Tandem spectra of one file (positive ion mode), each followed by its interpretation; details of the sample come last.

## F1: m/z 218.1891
1) 118.0635 : 1000 C8H8N+
2) 218.1899 : 829 C15H24N+ precursor
3) 119.0707 : 394
4) 106.0634 : 231 C7H8N+
5) 120.0786 : 135 C8H10N+ (loss of C7H14)
6) 132.0791 : 81 C9H10N+ (loss of C6H14)
7) 117.0560 : 57
8) 162.1279 : 49 C11H16N+ (loss of C4H8)
9) 107.0698 : 47
10) 134.0952 : 42 C9H12N+ (loss of C6H12)
11) 148.1106 : 25
12) 133.0853 : 20
13) 146.0953 : 15
14) 176.1426 : 13
15) 104.0471 : 12
16) 110.0584 : 11
17) 108.0784 : 11
18) 96.0782 : 11
Call: Likely formula C15H23N ([M+H]+, ion C15H24N+). Class: Pyridines and derivatives. Confidence 0.85. Elutes at 504 s.
Structure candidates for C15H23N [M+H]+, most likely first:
  2-[(E)-dec-1-enyl]pyridine, CCCCCCCCC=Cc1ccccn1 (21%)
  2,6-Decamethylene pyridine, c1cc2nc(c1)CCCCCCCCCC2 (4%)
  not listed (75%)

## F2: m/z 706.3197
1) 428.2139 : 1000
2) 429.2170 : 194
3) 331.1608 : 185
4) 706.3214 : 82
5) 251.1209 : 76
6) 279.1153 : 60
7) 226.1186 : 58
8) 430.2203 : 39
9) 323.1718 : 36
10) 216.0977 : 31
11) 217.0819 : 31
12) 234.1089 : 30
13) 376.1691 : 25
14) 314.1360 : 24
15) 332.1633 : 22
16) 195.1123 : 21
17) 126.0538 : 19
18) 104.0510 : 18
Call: Likely formula C32H47N7O9S ([M+H]+, ion C32H48N7O9S+). Class: Polypeptides. Confidence 0.99. Elutes at 240 s.
Structure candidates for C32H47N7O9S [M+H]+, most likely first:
  CSCCC(N)C(=O)NC(Cc1ccccc1)C(=O)N1CCCC1C(=O)N1CCCC1C(=O)NC(CCC(N)=O)C(=O)NC(CO)C(=O)O (in silico) (21%)
  not listed (79%)

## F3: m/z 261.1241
1) 107.0473 : 1000 C7H7O+ hydroxybenzyl
2) 136.0741 : 755 C8H10NO+ tyrosine immonium
3) 154.0723 : 258
4) 98.0579 : 245 C5H8NO+
5) 155.0801 : 210 C7H11N2O2+
6) 119.0477 : 169 C8H7O+
7) 113.0694 : 143 C5H9N2O+
8) 261.1236 : 137 C14H17N2O3+ precursor
9) 108.0507 : 100
10) 147.0425 : 63 C9H7O2+
11) 137.0764 : 52
12) 233.1288 : 47 C13H17N2O2+ (loss of CO)
13) 153.0636 : 46 C7H9N2O2+
14) 120.0790 : 43
15) 96.0420 : 37 C5H6NO+
16) 188.1074 : 34
17) 121.0634 : 22 C8H9O+
18) 120.0510 : 21
Call: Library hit: cyclo(tyrosyl-prolyl); C14H16N2O3; [M+H]+; c1(O)ccc(CC2NC(=O)C3CCCN3C2=O)cc1. Elutes at 129 s.

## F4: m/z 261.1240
1) 107.0473 : 1000 C7H7O+ hydroxybenzyl
2) 136.0746 : 615 C8H10NO+ tyrosine immonium
3) 98.0582 : 226 C5H8NO+
4) 154.0719 : 216
5) 155.0797 : 184 C7H11N2O2+
6) 113.0693 : 151 C5H9N2O+
7) 261.1241 : 104
8) 119.0473 : 94 C8H7O+
9) 108.0511 : 75
10) 137.0762 : 45
11) 233.1290 : 44
12) 147.0420 : 44 C9H7O2+
13) 120.0795 : 30
14) 96.0416 : 24
15) 153.0646 : 21 C7H9N2O2+
16) 188.1059 : 20 C12H14NO+ (loss of C2H3NO2)
17) 99.0613 : 20
18) 122.0595 : 18
Call: [M+H]+, C14H16N2O3, O=C1NC(Cc2ccc(O)cc2)C(=O)N2CCCC12, cyclo(tyrosyl-prolyl) [level 2]. Class: Organic acids and derivatives / Carboxylic acids and derivatives. Elutes at 132 s.

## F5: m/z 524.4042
1) 496.4102 : 1000 C28H54N3O4+ (loss of CO)
2) 252.2319 : 671 C16H30NO+
3) 298.2371 : 638 C17H32NO3+
4) 245.1854 : 545
5) 280.2266 : 452 C17H30NO2+
6) 411.3200 : 390
7) 270.2425 : 374 C16H32NO2+
8) 154.1579 : 352 C10H20N+
9) 267.2426 : 339 C16H31N2O+
10) 497.4141 : 304
11) 383.3266 : 303
12) 199.1799 : 211 C11H23N2O+
13) 167.1432 : 205 C11H19O+
14) 313.2474 : 189 C17H33N2O3+
15) 524.4043 : 183 C29H54N3O5+ precursor
16) 295.2378 : 138 C17H31N2O2+
17) 200.1641 : 122 C11H22NO2+
18) 412.3253 : 111
Call: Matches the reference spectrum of Xefoampeptide E. Formula C29H53N3O5, ion [M+H]+, structure CCCCCCCCC1CC(=O)NC(CC(C)C)C(=O)NC(CC(C)C)C(=O)NC(CC(C)C)C(=O)O1. Isomers are not excluded. Elutes at 709 s.

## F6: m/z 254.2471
1) 97.0991 : 1000 C7H13+
2) 95.0843 : 767 C7H11+
3) 125.0949 : 590 C8H13O+
4) 135.1153 : 519 C10H15+
5) 107.0824 : 510
6) 97.0627 : 352 C6H9O+
7) 100.0749 : 292 C5H10NO+
8) 254.2469 : 256 C16H32NO+ precursor
9) 114.0915 : 250 C6H12NO+
10) 115.9622 : 229
11) 121.1006 : 225 C9H13+
12) 111.0802 : 210 C7H11O+
13) 128.1046 : 210 C7H14NO+
14) 109.0988 : 192 C8H13+
15) 163.1494 : 169
16) 219.2127 : 156
17) 149.1337 : 146
18) 212.2362 : 129 C14H30N+ (loss of C2H2O)
Call: Composition C16H32NO+; not identified further. Confidence 1.00. Elutes at 674 s.

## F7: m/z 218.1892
1) 118.0636 : 1000 C8H8N+
2) 218.1901 : 852 C15H24N+ precursor
3) 119.0710 : 390
4) 106.0633 : 212 C7H8N+
5) 120.0789 : 128 C8H10N+ (loss of C7H14)
6) 132.0791 : 87 C9H10N+ (loss of C6H14)
7) 117.0558 : 61
8) 134.0951 : 61 C9H12N+ (loss of C6H12)
9) 107.0706 : 36
10) 148.1111 : 29
11) 162.1272 : 23
12) 133.0858 : 20
13) 110.0581 : 13
14) 176.1428 : 13
15) 110.0951 : 12
Call: Likely formula C15H23N ([M+H]+, ion C15H24N+). Class: Pyridines and derivatives. Confidence 0.85. Elutes at 505 s.
Structure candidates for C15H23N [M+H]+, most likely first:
  2-[(E)-dec-1-enyl]pyridine, CCCCCCCCC=Cc1ccccn1 (21%)
  2,6-Decamethylene pyridine, c1cc2nc(c1)CCCCCCCCCC2 (4%)
  not listed (75%)

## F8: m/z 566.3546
1) 566.3560 : 1000 C31H49N3NaO5+ precursor
2) 453.2715 : 202
3) 340.1875 : 54
4) 454.2776 : 44
5) 133.0631 : 33 C9H9O+
6) 564.3474 : 29
7) 407.2689 : 25
8) 262.1216 : 17 C18H16NO+
9) 325.2385 : 13
10) 341.1940 : 11
11) 121.0825 : 10
12) 432.2988 : 10
13) 455.2784 : 9
14) 119.0848 : 9 C9H11+
15) 120.0804 : 8 C8H10N+
16) 158.9646 : 8
17) 319.2112 : 8
18) 153.1273 : 8
Call: Likely formula C31H49N3O5 ([M+Na]+, ion C31H49N3NaO5+). Class: Peptidomimetics. Another ion of the same compound would help confirm this. Confidence 0.92. Elutes at 682 s.

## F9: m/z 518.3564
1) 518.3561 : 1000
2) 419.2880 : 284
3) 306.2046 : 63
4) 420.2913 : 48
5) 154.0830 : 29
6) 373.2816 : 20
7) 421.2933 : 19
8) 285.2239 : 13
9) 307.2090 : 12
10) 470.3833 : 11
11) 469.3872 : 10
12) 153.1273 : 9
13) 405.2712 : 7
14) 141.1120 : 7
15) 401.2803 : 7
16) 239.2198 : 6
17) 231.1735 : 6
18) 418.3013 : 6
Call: Likely formula C27H49N3O5 ([M+Na]+, ion C27H49N3NaO5+). Class: Carboxylic acids and derivatives. Confidence 0.96. Elutes at 659 s.

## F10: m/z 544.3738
1) 120.0789 : 1000 C8H10N+
2) 516.3798 : 534 C30H50N3O4+ (loss of CO)
3) 272.2009 : 444 C18H26NO+
4) 318.2055 : 426 C19H28NO3+
5) 290.2108 : 328 C18H28NO2+
6) 300.1960 : 323 C19H26NO2+
7) 431.2896 : 293
8) 245.1859 : 288
9) 188.1427 : 287 C13H18N+
10) 153.1258 : 267 C10H17O+
11) 301.2274 : 185 C19H29N2O+
12) 403.2954 : 177
13) 517.3842 : 173
14) 329.2223 : 143 C20H29N2O2+
15) 544.3745 : 136 C31H50N3O5+ precursor
16) 199.1795 : 123 C11H23N2O+
17) 273.2031 : 105
18) 347.2333 : 91 C20H31N2O3+
Call: Likely formula C31H49N3O5 ([M+H]+, ion C31H50N3O5+). Class: Peptidomimetics. Confidence 0.99. Elutes at 679 s.

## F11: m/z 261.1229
1) 107.0474 : 1000 C7H7O+ hydroxybenzyl
2) 136.0740 : 751 C8H10NO+ tyrosine immonium
3) 155.0802 : 231 C7H11N2O2+
4) 154.0722 : 223
5) 98.0581 : 221 C5H8NO+
6) 261.1238 : 129 C14H17N2O3+ precursor
7) 113.0694 : 118 C5H9N2O+
8) 119.0473 : 101 C8H7O+
9) 137.0778 : 68
10) 108.0510 : 61
11) 147.0424 : 53 C9H7O2+
12) 233.1285 : 44 C13H17N2O2+ (loss of CO)
13) 96.0425 : 41 C5H6NO+
14) 188.1068 : 39 C12H14NO+ (loss of C2H3NO2)
15) 153.0644 : 27 C7H9N2O2+
16) 110.0589 : 23 C6H8NO+
17) 156.0838 : 20
18) 121.0633 : 18 C8H9O+
Call: [M+H]+, C14H16N2O3, O=C1NC(Cc2ccc(O)cc2)C(=O)N2CCCC12, cyclo(tyrosyl-prolyl) [level 2] No standard was run, so an isomer is possible. Elutes at 109 s.

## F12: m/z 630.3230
1) 244.1289 : 1000
2) 630.3245 : 485 C30H44N7O8+ precursor
3) 147.0752 : 161 C5H11N2O3+
4) 245.1315 : 116
5) 391.1975 : 100
6) 240.1337 : 70
7) 129.1006 : 69 C6H13N2O+
8) 387.2014 : 55
9) 369.1913 : 50
10) 627.3705 : 49
11) 227.1024 : 45
12) 217.1182 : 43
13) 120.0792 : 36
14) 411.2587 : 30
15) 484.2549 : 27
16) 130.0478 : 24
17) 246.1328 : 23
18) 222.1238 : 23
Call: Likely formula C30H43N7O8 ([M+H]+, ion C30H44N7O8+). Class: Polypeptides. Confidence 0.93. Elutes at 235 s.
Structure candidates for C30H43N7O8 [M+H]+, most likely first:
  NCCCCC(NC(=O)C1CCC(=O)N1)C(=O)NC(Cc1ccccc1)C(=O)N1CCCC1C(=O)NC(CCC(N)=O)C(=O)O (in silico) (23%)
  not listed (77%)

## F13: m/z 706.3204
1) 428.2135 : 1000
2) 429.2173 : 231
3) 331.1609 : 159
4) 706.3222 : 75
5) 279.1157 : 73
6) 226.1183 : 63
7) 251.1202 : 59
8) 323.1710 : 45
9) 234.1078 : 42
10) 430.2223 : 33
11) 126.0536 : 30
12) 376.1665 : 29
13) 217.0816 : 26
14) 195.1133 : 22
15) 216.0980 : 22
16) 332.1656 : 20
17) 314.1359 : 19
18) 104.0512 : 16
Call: Likely formula C32H47N7O9S ([M+H]+, ion C32H48N7O9S+). Class: Polypeptides. Confidence 0.99. Elutes at 236 s.
Structure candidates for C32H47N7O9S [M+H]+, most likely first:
  CSCCC(N)C(=O)NC(Cc1ccccc1)C(=O)N1CCCC1C(=O)N1CCCC1C(=O)NC(CCC(N)=O)C(=O)NC(CO)C(=O)O (in silico) (21%)
  not listed (79%)

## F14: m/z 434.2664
1) 279.1698 : 1000
2) 128.1055 : 778 C7H14NO+
3) 166.0860 : 507 C9H12NO2+
4) 156.1010 : 313 C8H14NO2+
5) 107.0474 : 218 C7H7O+
6) 280.1732 : 167
7) 269.1857 : 153
8) 173.1281 : 147 C8H17N2O2+
9) 149.0586 : 72 C9H9O2+
10) 129.1087 : 72
11) 148.0741 : 55 C9H10NO+
12) 167.0882 : 41
13) 155.1167 : 38
14) 270.1890 : 27
15) 199.1802 : 26
16) 116.0687 : 25
17) 120.0788 : 25
18) 157.1043 : 24
Call: Likely formula C23H35N3O5 ([M+H]+, ion C23H36N3O5+). Class: Carboxylic acids and derivatives. Confidence 0.99. Elutes at 353 s.
Structure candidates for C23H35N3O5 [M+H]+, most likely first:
  CC(=O)NC(CC(C)C)C(=O)NC(CC(C)C)C(=O)NC(C=O)Cc1ccc(O)cc1 (in silico) (13%)
  not listed (87%)

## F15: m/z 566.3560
1) 566.3560 : 1000 C31H49N3NaO5+ precursor
2) 453.2723 : 196
3) 340.1891 : 98 C21H26NO3+
4) 454.2744 : 56
5) 407.2641 : 40
6) 467.2852 : 32
7) 517.3869 : 30
8) 341.1884 : 21
9) 432.2973 : 21
10) 322.1732 : 19
11) 120.0803 : 18 C8H10N+
12) 468.2881 : 16
13) 421.2814 : 14
14) 545.3772 : 14
15) 272.1969 : 13
16) 354.2043 : 13
17) 273.2025 : 12 C15H29O4+
18) 133.0848 : 12
Call: Likely formula C31H49N3O5 ([M+Na]+, ion C31H49N3NaO5+). Class: Peptidomimetics. Another ion of the same compound would help confirm this. Confidence 0.91. Elutes at 679 s.

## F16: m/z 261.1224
1) 107.0473 : 1000 C7H7O+ hydroxybenzyl
2) 136.0744 : 601 C8H10NO+ tyrosine immonium
3) 154.0723 : 203
4) 98.0581 : 190 C5H8NO+
5) 155.0802 : 179 C7H11N2O2+
6) 261.1227 : 104 C14H17N2O3+ precursor
7) 113.0693 : 98 C5H9N2O+
8) 119.0472 : 87 C8H7O+
9) 137.0763 : 72
10) 108.0503 : 54
11) 147.0428 : 50 C9H7O2+
12) 233.1298 : 35
13) 188.1065 : 31 C12H14NO+ (loss of C2H3NO2)
14) 153.0641 : 25 C7H9N2O2+
15) 105.0673 : 24
16) 96.0430 : 24
17) 122.0592 : 20
18) 120.0530 : 19
Call: Putatively cyclo(tyrosyl-prolyl) (C14H16N2O3, [M+H]+): O=C1NC(Cc2ccc(O)cc2)C(=O)N2CCCC12. Elutes at 109 s.

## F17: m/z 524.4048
1) 496.4102 : 1000 C28H54N3O4+ (loss of CO)
2) 252.2314 : 675 C16H30NO+
3) 298.2369 : 596 C17H32NO3+
4) 270.2420 : 578 C16H32NO2+
5) 245.1853 : 530
6) 280.2264 : 462 C17H30NO2+
7) 154.1581 : 440 C10H20N+
8) 411.3208 : 420
9) 383.3267 : 403
10) 267.2429 : 378 C16H31N2O+
11) 497.4127 : 283
12) 167.1430 : 266 C11H19O+
13) 313.2480 : 236 C17H33N2O3+
14) 200.1643 : 234 C11H22NO2+
15) 524.4044 : 211 C29H54N3O5+ precursor
16) 199.1801 : 191 C11H23N2O+
17) 295.2367 : 155 C17H31N2O2+
18) 253.2354 : 147
Call: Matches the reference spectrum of Xefoampeptide E. Formula C29H53N3O5, ion [M+H]+, structure CCCCCCCCC1CC(=O)NC(CC(C)C)C(=O)NC(CC(C)C)C(=O)NC(CC(C)C)C(=O)O1. A positional isomer or stereoisomer could give the same spectrum. Elutes at 706 s.

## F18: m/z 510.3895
1) 238.2161 : 1000 C15H28NO+
2) 482.3946 : 890 C27H52N3O4+ (loss of CO)
3) 266.2112 : 564 C16H28NO2+
4) 154.1575 : 539 C10H20N+
5) 284.2214 : 527 C16H30NO3+
6) 256.2267 : 523 C15H30NO2+
7) 369.3109 : 476
8) 153.1262 : 431 C10H17O+
9) 245.1864 : 415
10) 397.3051 : 404
11) 200.1643 : 330 C11H22NO2+
12) 267.2426 : 233 C16H31N2O+
13) 313.2475 : 213 C17H33N2O3+
14) 510.3885 : 179 C28H52N3O5+ precursor
15) 483.3985 : 176
16) 239.2192 : 152
17) 327.2014 : 149
18) 199.1808 : 131 C11H23N2O+
Call: Likely formula C28H51N3O5 ([M+H]+, ion C28H52N3O5+). Class: Peptidomimetics. Confidence 1.00. Elutes at 681 s.

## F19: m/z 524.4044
1) 252.2323 : 1000 C16H30NO+
2) 496.4100 : 834 C28H54N3O4+ (loss of CO)
3) 298.2367 : 682 C17H32NO3+
4) 245.1852 : 641
5) 280.2262 : 640 C17H30NO2+
6) 154.1586 : 582 C10H20N+
7) 383.3273 : 566
8) 270.2427 : 547 C16H32NO2+
9) 411.3223 : 536
10) 167.1424 : 365 C11H19O+
11) 200.1645 : 340 C11H22NO2+
12) 267.2431 : 333 C16H31N2O+
13) 524.4043 : 281 C29H54N3O5+ precursor
14) 497.4139 : 248
15) 313.2473 : 243 C17H33N2O3+
16) 253.2367 : 190
17) 384.3296 : 181
18) 412.3251 : 170
Call: [M+H]+, C29H53N3O5, CCCCCCCCC1CC(=O)NC(CC(C)C)C(=O)NC(CC(C)C)C(=O)NC(CC(C)C)C(=O)O1, Xefoampeptide E [level 2] No standard was run, so an isomer is possible. Belongs to Organic acids and derivatives / Peptidomimetics. Elutes at 705 s.

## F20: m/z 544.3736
1) 120.0797 : 1000 C8H10N+
2) 272.2006 : 728 C18H26NO+
3) 318.2060 : 707 C19H28NO3+
4) 516.3794 : 670 C30H50N3O4+ (loss of CO)
5) 431.2901 : 503
6) 188.1429 : 491 C13H18N+
7) 290.2116 : 484 C18H28NO2+
8) 300.1958 : 482 C19H26NO2+
9) 245.1855 : 396
10) 153.1261 : 342 C10H17O+
11) 403.2951 : 277
12) 199.1802 : 208 C11H23N2O+
13) 517.3826 : 201
14) 347.2318 : 200 C20H31N2O3+
15) 301.2263 : 198 C19H29N2O+
16) 200.1645 : 165 C11H22NO2+
17) 273.2036 : 148
18) 329.2236 : 143
Call: Likely formula C31H49N3O5 ([M+H]+, ion C31H50N3O5+). Class: Peptidomimetics. Confidence 0.99. Elutes at 681 s.

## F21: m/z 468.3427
1) 440.3479 : 1000 C24H46N3O4+ (loss of CO)
2) 238.2161 : 763 C15H28NO+
3) 327.2639 : 463
4) 266.2105 : 386 C16H28NO2+
5) 153.1267 : 344 C10H17O+
6) 203.1386 : 341 C9H19N2O3+
7) 154.1578 : 313 C10H20N+
8) 271.2014 : 292 C14H27N2O3+
9) 158.1168 : 284 C8H16NO2+
10) 441.3510 : 242
11) 256.2265 : 235 C15H30NO2+
12) 284.2215 : 201 C16H30NO3+
13) 225.1960 : 165 C13H25N2O+
14) 253.1909 : 145
15) 355.2584 : 138
16) 385.2917 : 118 C22H41O5+ (loss of C3H5N3)
17) 170.1534 : 98 C10H20NO+
18) 112.1105 : 96 C7H14N+
Call: Composition C25H46N3O5+; not identified further. Class: Peptidomimetics. Confidence 1.00. Elutes at 613 s.

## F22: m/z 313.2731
1) 97.0994 : 1000 C7H13+
2) 313.2732 : 979 C19H37O3+ precursor
3) 95.0839 : 609 C7H11+
4) 109.0999 : 417 C8H13+
5) 111.1150 : 345 C8H15+
6) 257.2449 : 114 C16H33O2+ (loss of C3H4O)
7) 113.1290 : 104
8) 103.0738 : 97 C5H11O2+
9) 125.1319 : 92 C9H17+
10) 98.1031 : 79
11) 110.1036 : 79
12) 121.0994 : 78 C9H13+
13) 116.0536 : 75
14) 219.2071 : 63 C16H27+ (loss of C3H10O3)
15) 239.2336 : 63 C16H31O+ (loss of C3H6O2)
16) 99.1170 : 60 C7H15+
17) 107.9650 : 60
18) 123.1139 : 54 C9H15+
Call: Composition C19H37O3+; not identified further. Confidence 1.00. Elutes at 744 s.

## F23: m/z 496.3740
1) 468.3793 : 1000 C26H50N3O4+ (loss of CO)
2) 238.2164 : 917 C15H28NO+
3) 256.2267 : 695 C15H30NO2+
4) 284.2219 : 654 C16H30NO3+
5) 266.2103 : 499 C16H28NO2+
6) 231.1710 : 475 C16H23O+
7) 153.1266 : 459 C10H17O+
8) 253.2266 : 445 C15H29N2O+
9) 154.1578 : 404 C10H20N+
10) 355.2958 : 341
11) 397.3060 : 277
12) 299.2327 : 269 C16H31N2O3+
13) 186.1493 : 239
14) 469.3821 : 237
15) 496.3732 : 234 C27H50N3O5+ precursor
16) 140.1421 : 201 C9H18N+
17) 281.2224 : 180 C16H29N2O2+
18) 185.1640 : 159 C10H21N2O+
Call: Xefoampeptide B, C27H49N3O5, [M+H]+, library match (level 2). SMILES CCCCCCCC1CC(=O)NC(CC(C)C)C(=O)NC(CC(C)C)C(=O)NC(C(C)C)C(=O)O1 No standard was run, so an isomer is possible. Class: Peptidomimetics. Elutes at 658 s.

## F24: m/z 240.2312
1) 105.0681 : 1000 C8H9+
2) 98.0944 : 895 C6H12N+
3) 208.2058 : 888 C14H26N+ (loss of CH4O)
4) 224.2373 : 863
5) 111.1155 : 712 C8H15+
6) 240.2322 : 474 C15H30NO+ precursor
7) 143.1420 : 358 C9H19O+ (loss of C6H11N)
8) 110.0952 : 163 C7H12N+
9) 218.1902 : 143
10) 95.0832 : 130 C7H11+
11) 209.2088 : 120
12) 225.2399 : 102
13) 96.0792 : 101 C6H10N+
14) 108.0793 : 90 C7H10N+
15) 103.0520 : 85
16) 222.2215 : 84 C15H28N+ (loss of H2O)
17) 97.0866 : 82
18) 122.0948 : 79 C8H12N+
Call: Composition C15H30NO+; not identified further. Confidence 0.99. Elutes at 436 s.

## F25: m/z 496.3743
1) 468.3789 : 1000 C26H50N3O4+ (loss of CO)
2) 238.2162 : 782 C15H28NO+
3) 256.2275 : 758 C15H30NO2+
4) 231.1700 : 610
5) 266.2118 : 585 C16H28NO2+
6) 284.2207 : 541 C16H30NO3+
7) 153.1259 : 412 C10H17O+
8) 154.1584 : 397 C10H20N+
9) 253.2264 : 369 C15H29N2O+
10) 355.2961 : 356
11) 186.1497 : 276
12) 299.2327 : 271 C16H31N2O3+
13) 397.3065 : 245
14) 140.1421 : 207 C9H18N+
15) 383.2902 : 205
16) 469.3802 : 189
17) 185.1633 : 185 C10H21N2O+
18) 496.3748 : 149 C27H50N3O5+ precursor
Call: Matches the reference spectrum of Xefoampeptide B. Formula C27H49N3O5, ion [M+H]+, structure O=C1NC(CC(C)C)C(=O)NC(C(C)C)C(=O)OC(CCCCCCC)CC(=O)NC1CC(C)C. Stereochemistry is not determined. Elutes at 657 s.

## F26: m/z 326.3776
1) 326.3771 : 1000 C22H48N+ precursor
2) 186.2212 : 233 C12H28N+
3) 184.2052 : 25 C12H26N+
4) 187.2255 : 16
Call: Didecyl-dimethylammonium, CCCCCCCCCC[N+](C)(C)CCCCCCCCCC or a close isomer (C22H48N, [M]+). Class: Organonitrogen compounds. Confidence 0.96. Elutes at 712 s.
Structure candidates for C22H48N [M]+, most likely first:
  Didecyl-dimethylammonium, CCCCCCCCCC[N+](C)(C)CCCCCCCCCC (96%)
  not listed (4%)

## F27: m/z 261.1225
1) 107.0474 : 1000 C7H7O+ hydroxybenzyl
2) 136.0744 : 697 C8H10NO+ tyrosine immonium
3) 154.0725 : 243
4) 98.0581 : 228 C5H8NO+
5) 155.0802 : 208 C7H11N2O2+
6) 261.1228 : 119 C14H17N2O3+ precursor
7) 113.0692 : 111 C5H9N2O+
8) 119.0475 : 98 C8H7O+
9) 108.0509 : 60
10) 137.0768 : 56
11) 96.0419 : 44 C5H6NO+
12) 233.1283 : 40 C13H17N2O2+ (loss of CO)
13) 147.0426 : 39 C9H7O2+
14) 188.1071 : 35 C12H14NO+ (loss of C2H3NO2)
15) 153.0639 : 27 C7H9N2O2+
16) 121.0631 : 18 C8H9O+
17) 156.0814 : 17
18) 99.0605 : 15
Call: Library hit: cyclo(tyrosyl-prolyl); C14H16N2O3; [M+H]+; O=C1NC(Cc2ccc(O)cc2)C(=O)N2CCCC12. Stereochemistry is not determined. Compound class: Organic acids and derivatives / Carboxylic acids and derivatives. Elutes at 143 s.

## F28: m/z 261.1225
1) 107.0475 : 1000 C7H7O+ hydroxybenzyl
2) 136.0742 : 704 C8H10NO+ tyrosine immonium
3) 98.0580 : 242 C5H8NO+
4) 154.0730 : 212
5) 155.0810 : 181 C7H11N2O2+
6) 119.0473 : 133 C8H7O+
7) 113.0691 : 124 C5H9N2O+
8) 261.1253 : 92
9) 108.0514 : 90
10) 147.0428 : 47 C9H7O2+
11) 137.0762 : 38
12) 120.0806 : 35
13) 188.1083 : 35
14) 233.1286 : 32 C13H17N2O2+ (loss of CO)
15) 96.0438 : 29
16) 121.0637 : 23
17) 130.0636 : 17
18) 153.0650 : 17 C7H9N2O2+
Call: [M+H]+, C14H16N2O3, O=C1NC(Cc2ccc(O)cc2)C(=O)N2CCCC12, cyclo(tyrosyl-prolyl) [level 2]. Compound class: Organic acids and derivatives > Carboxylic acids and derivatives. Elutes at 105 s.

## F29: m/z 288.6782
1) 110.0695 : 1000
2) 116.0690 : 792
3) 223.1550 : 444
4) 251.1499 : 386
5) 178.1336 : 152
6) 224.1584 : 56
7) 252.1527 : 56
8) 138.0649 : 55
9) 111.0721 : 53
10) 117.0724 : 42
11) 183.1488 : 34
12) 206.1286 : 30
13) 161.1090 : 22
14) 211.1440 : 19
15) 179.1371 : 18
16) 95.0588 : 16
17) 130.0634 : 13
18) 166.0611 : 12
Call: Unassigned. Elutes at 288 s.

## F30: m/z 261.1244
1) 107.0473 : 1000 C7H7O+ hydroxybenzyl
2) 136.0744 : 795 C8H10NO+ tyrosine immonium
3) 98.0581 : 341 C5H8NO+
4) 154.0726 : 255
5) 155.0797 : 209 C7H11N2O2+
6) 261.1236 : 145 C14H17N2O3+ precursor
7) 113.0694 : 119 C5H9N2O+
8) 119.0478 : 118 C8H7O+
9) 108.0510 : 54
10) 147.0423 : 48 C9H7O2+
11) 137.0775 : 43
12) 233.1283 : 41 C13H17N2O2+ (loss of CO)
13) 96.0427 : 31 C5H6NO+
14) 188.1061 : 22 C12H14NO+ (loss of C2H3NO2)
15) 153.0641 : 21 C7H9N2O2+
16) 121.0624 : 18 C8H9O+
17) 164.0706 : 15 C9H10NO2+ (loss of C5H7NO)
18) 99.0613 : 12
Call: Putatively cyclo(tyrosyl-prolyl) (C14H16N2O3, [M+H]+): O=C1NC(Cc2ccc(O)cc2)C(=O)N2CCCC12 No standard was run, so an isomer is possible. Elutes at 145 s.

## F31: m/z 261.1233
1) 107.0475 : 1000 C7H7O+ hydroxybenzyl
2) 136.0743 : 708 C8H10NO+ tyrosine immonium
3) 154.0721 : 220
4) 98.0583 : 202 C5H8NO+
5) 155.0800 : 198 C7H11N2O2+
6) 261.1234 : 111 C14H17N2O3+ precursor
7) 113.0688 : 101 C5H9N2O+
8) 119.0478 : 87 C8H7O+
9) 137.0775 : 63
10) 108.0511 : 45
11) 96.0422 : 40
12) 147.0425 : 37 C9H7O2+
13) 188.1068 : 31 C12H14NO+ (loss of C2H3NO2)
14) 233.1282 : 31 C13H17N2O2+ (loss of CO)
15) 153.0652 : 24 C7H9N2O2+
16) 112.0246 : 17
17) 121.0622 : 15
18) 197.1296 : 14
Call: Level 2: cyclo(tyrosyl-prolyl) | C14H16N2O3 | [M+H]+ | C1CCC2C(=O)NC(Cc3ccc(O)cc3)C(=O)N12. Elutes at 141 s.

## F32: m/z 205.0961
1) 118.0635 : 1000 C8H8N+ (loss of C3H5NO2)
2) 146.0588 : 796 C9H8NO+ (loss of C2H5NO)
3) 143.0715 : 396
4) 115.0527 : 358 C9H7+ (loss of C2H6N2O2)
5) 144.0789 : 311 C10H10N+ (loss of CH3NO2)
6) 117.0559 : 301
7) 132.0793 : 229 C9H10N+ (loss of C2H3NO2)
8) 130.0638 : 182 C9H8N+ indolylmethyl (quinolinium)
9) 142.0636 : 176 C10H8N+ (loss of CH5NO2)
10) 188.0704 : 119 C11H10NO2+ (loss of NH3)
11) 170.0602 : 115 C11H8NO+ (loss of H2O + NH3)
12) 159.0915 : 99 C10H11N2+ tryptophan immonium
13) 119.0665 : 87
14) 147.0620 : 74
15) 116.0576 : 52
16) 155.0588 : 35
17) 145.0829 : 32
18) 131.0692 : 30
Call: [M+H]+, C11H12N2O2, [nH]1cc(CC(N)C(=O)O)c2ccccc12, Tryptophan [level 2]. Class: Indoles and derivatives. Elutes at 105 s.

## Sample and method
Source: Xenorhabdus
MS platform: impact
Study design: UPLC-HRMS screen of 30 entomopathogenic bacterial strains of the genera Xenorhabdus and Photorhabdus. Culture extracts of each strain were measured alongside blanks and medium controls to compare their metabolite profiles.
Preparation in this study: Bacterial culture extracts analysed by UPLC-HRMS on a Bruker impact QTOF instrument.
Title: Xenorhabdus Photorhabdus GoetheUni
